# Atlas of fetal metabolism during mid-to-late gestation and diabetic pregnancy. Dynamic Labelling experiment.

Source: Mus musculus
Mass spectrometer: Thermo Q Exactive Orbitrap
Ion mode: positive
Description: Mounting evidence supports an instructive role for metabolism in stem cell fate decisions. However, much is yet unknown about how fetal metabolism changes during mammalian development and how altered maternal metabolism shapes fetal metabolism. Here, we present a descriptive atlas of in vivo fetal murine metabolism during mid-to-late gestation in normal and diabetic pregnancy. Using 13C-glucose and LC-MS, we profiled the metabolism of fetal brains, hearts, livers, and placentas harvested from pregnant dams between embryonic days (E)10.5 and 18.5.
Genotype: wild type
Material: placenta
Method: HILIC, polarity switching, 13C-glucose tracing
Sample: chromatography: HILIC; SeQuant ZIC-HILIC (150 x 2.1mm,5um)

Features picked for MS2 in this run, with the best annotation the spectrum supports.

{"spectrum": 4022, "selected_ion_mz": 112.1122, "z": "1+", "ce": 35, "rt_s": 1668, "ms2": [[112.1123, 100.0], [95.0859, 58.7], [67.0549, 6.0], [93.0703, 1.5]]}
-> Composition C7H14N+; not identified further. Confidence 1.00.

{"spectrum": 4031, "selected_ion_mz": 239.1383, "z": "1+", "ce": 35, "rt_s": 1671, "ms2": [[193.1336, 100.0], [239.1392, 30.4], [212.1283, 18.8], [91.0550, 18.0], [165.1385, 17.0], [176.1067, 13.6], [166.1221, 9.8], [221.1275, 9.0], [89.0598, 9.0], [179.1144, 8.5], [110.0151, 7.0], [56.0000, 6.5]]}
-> Composition C12H19N2O3+; not identified further. Confidence 0.98.
Possible structures for C12H18N2O3 [M+H]+ (probability): O=C(O)C1C2CNCC(C2)C2CCCC(=O)N21, p=0.04 | 2-amino-6-(2-formyl-5-methylpyrrol-1-yl)hexanoic acid, Cc1ccc(C=O)n1CCCCC(N)C(=O)O (in silico), p=0.04 | O=C(O)C1CC2(CN1)CC1(CCCC1)NC2=O, p=0.03 | not listed, p=0.89

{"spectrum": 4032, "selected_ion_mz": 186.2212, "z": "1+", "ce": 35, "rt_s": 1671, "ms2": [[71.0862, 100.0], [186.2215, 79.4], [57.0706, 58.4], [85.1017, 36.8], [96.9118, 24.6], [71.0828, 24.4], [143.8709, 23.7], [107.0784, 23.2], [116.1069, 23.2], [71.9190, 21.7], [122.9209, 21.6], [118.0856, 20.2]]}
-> Fragment formulas: 71.0862 C5H11+, 57.0706 C4H9+. Composition C12H28N+; not identified further. Likely class: Organonitrogen compounds. Confidence 0.98.

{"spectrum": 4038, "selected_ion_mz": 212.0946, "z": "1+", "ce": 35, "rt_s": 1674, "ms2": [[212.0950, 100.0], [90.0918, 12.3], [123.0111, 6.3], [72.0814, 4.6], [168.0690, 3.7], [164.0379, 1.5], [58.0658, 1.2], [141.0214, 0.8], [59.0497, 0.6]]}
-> Composition C7H18NO4S+; not identified further. Likely class: Organic sulfonic acids and derivatives. Confidence 1.00.

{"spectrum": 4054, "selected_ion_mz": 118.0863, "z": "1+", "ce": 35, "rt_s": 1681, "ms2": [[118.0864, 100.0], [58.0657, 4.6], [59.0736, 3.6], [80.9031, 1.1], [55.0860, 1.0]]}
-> Composition C5H12NO2+; not identified further. Likely class: Carboxylic acids and derivatives. Confidence 1.00.
